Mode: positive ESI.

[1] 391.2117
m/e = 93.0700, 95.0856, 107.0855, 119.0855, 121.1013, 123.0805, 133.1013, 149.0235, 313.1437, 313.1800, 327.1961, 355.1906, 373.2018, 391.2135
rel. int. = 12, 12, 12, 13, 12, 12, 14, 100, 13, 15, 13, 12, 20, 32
annotation = C7H9+, C7H11+, C8H11+, C9H11+, C9H13+, C8H11O+, C10H13+, C8H5O3+, C19H21O4+, C20H25O3+, C21H27O3+, C22H27O4+, C22H29O5+, C22H31O6+ (precursor)
-> The ion is C22H31O6+. Eluted at 8.3 min.

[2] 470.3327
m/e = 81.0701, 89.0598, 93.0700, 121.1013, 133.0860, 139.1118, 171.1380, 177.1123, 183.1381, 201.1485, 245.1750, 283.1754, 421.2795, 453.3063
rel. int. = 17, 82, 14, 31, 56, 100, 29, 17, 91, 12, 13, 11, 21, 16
annotation = C6H9+, C4H9O2+, C7H9+, C9H13+, C6H13O3+, C9H15O+, C10H19O2+, C8H17O4+, C11H19O2+, C11H21O3+, C13H25O4+, C12H27O7+, C21H41O8+, C22H45O9+
-> Ion C22H48NO9+, likely [M+NH4]+ of C22H44O9; structure open. Class: Fatty Acyls. Eluted at 8.3 min.

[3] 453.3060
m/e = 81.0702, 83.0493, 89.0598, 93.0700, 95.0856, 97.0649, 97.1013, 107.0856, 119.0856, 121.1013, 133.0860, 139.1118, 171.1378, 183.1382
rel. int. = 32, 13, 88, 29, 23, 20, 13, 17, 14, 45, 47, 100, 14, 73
annotation = C6H9+, C5H7O+, C4H9O2+, C7H9+, C7H11+, C6H9O+, C7H13+, C8H11+, C9H11+, C9H13+, C6H13O3+, C9H15O+, C10H19O2+, C11H19O2+
-> Ion C22H45O9+, likely [M+H]+ of C22H44O9; structure open. Eluted at 8.3 min.

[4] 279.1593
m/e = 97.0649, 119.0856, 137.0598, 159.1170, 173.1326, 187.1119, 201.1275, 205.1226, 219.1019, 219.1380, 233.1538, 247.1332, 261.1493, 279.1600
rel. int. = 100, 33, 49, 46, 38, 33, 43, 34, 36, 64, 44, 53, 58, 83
annotation = C6H9O+, C9H11+, C8H9O2+, C12H15+, C13H17+, C13H15O+, C14H17O+, C13H17O2+, C13H15O3+, C14H19O2+, C15H21O2+, C15H19O3+, C16H21O3+, C16H23O4+ (precursor)
-> The ion is C16H23O4+. Eluted at 8.3 min.

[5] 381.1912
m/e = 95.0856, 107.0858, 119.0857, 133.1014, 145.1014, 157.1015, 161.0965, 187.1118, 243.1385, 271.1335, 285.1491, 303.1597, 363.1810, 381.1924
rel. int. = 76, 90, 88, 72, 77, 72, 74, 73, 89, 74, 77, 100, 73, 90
annotation = C7H11+, C8H11+, C9H11+, C10H13+, -, C12H13+, C11H13O+, C13H15O+, C16H19O2+, C17H19O3+, C18H21O3+, C18H23O4+, C20H27O6+, C20H29O7+ (precursor)
-> Ion C20H29O7+, likely [M+H]+ of C20H28O7; structure open. Eluted at 8.4 min.

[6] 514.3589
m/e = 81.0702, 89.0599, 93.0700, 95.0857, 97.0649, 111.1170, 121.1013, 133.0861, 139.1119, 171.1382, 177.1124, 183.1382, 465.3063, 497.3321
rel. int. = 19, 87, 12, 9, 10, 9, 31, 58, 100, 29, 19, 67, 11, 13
annotation = C6H9+, C4H9O2+, C7H9+, C7H11+, C6H9O+, C8H15+, C9H13+, C6H13O3+, C9H15O+, C10H19O2+, C8H17O4+, C11H19O2+, C23H45O9+, C24H49O10+
-> Ion C24H52NO10+, likely [M+NH4]+ of C24H48O10; structure open. Class: Fatty Acyls. Eluted at 8.4 min.
Possible structures for C24H48O10 [M+NH4]+ (probability): COC(=O)CCCCCCCCOCCOCCOCCOCCOCCOCCOCCO (in silico) (10%); other (90%)

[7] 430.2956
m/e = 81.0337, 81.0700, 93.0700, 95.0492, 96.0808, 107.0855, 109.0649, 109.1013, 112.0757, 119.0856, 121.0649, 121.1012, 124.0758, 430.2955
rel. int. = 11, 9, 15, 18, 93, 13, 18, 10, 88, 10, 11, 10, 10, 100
annotation = C5H5O+, C6H9+, C7H9+, C6H7O+, C6H10N+, C8H11+, C7H9O+, C8H13+, C6H10NO+, C9H11+, C8H9O+, C9H13+, C7H10NO+, C26H40NO4+ (precursor)
-> The ion is C26H40NO4+. Eluted at 8.4 min.

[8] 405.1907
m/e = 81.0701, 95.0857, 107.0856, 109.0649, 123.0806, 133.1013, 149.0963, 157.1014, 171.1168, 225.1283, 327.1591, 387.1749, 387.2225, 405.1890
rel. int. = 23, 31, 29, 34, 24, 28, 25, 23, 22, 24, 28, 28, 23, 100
annotation = C6H9+, C7H11+, C8H11+, C7H9O+, C8H11O+, C10H13+, C10H13O+, C12H13+, C13H15+, C16H17O+, C20H23O4+, -, -, C22H29O7+ (precursor)
-> The ion is C22H29O7+. Eluted at 8.4 min.

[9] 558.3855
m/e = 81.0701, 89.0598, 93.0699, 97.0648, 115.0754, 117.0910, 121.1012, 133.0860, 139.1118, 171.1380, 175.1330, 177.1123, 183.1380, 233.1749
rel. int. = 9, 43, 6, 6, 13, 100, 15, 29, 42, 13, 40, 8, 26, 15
annotation = C6H9+, C4H9O2+, C7H9+, C6H9O+, C6H11O2+, C6H13O2+, C9H13+, C6H13O3+, C9H15O+, C10H19O2+, C9H19O3+, C8H17O4+, C11H19O2+, C12H25O4+
-> Ion C26H56NO11+, likely [M+NH4]+ of C26H52O11; structure open. Eluted at 8.4 min.

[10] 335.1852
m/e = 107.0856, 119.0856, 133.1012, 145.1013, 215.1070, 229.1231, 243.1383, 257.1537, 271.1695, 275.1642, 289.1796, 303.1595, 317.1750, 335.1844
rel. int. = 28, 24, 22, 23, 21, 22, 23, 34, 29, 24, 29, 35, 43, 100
annotation = C8H11+, C9H11+, C10H13+, -, C14H15O2+, C15H17O2+, C16H19O2+, C17H21O2+, C18H23O2+, C17H23O3+, C18H25O3+, C18H23O4+, C19H25O4+, C19H27O5+ (precursor)
-> The ion is C19H27O5+. Eluted at 8.4 min.

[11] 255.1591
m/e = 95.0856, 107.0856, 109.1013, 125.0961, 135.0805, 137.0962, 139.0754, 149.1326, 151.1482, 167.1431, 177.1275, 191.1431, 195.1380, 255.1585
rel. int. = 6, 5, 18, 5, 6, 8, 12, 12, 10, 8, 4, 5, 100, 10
annotation = C7H11+, C8H11+, C8H13+, C8H13O+, C9H11O+, C9H13O+, C8H11O2+, C11H17+, C11H19+, C11H19O+, C12H17O+, C13H19O+, C12H19O2+, C14H23O4+ (precursor)
-> The ion is C14H23O4+. Eluted at 8.4 min.

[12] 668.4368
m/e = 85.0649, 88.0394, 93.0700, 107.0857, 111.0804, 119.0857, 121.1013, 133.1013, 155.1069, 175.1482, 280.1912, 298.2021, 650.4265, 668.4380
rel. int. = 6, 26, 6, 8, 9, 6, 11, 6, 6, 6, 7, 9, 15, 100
annotation = C5H9O+, C3H6NO2+, C7H9+, C8H11+, C7H11O+, C9H11+, C9H13+, C10H13+, C9H15O2+, C13H19+, C16H26NO3+, C16H28NO4+, C36H60NO9+, C36H62NO10+ (precursor)
-> The ion is C36H62NO10+. Eluted at 8.4 min.

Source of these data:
Source given for the study: environmental samples
Instrument: Q Exactive
Material: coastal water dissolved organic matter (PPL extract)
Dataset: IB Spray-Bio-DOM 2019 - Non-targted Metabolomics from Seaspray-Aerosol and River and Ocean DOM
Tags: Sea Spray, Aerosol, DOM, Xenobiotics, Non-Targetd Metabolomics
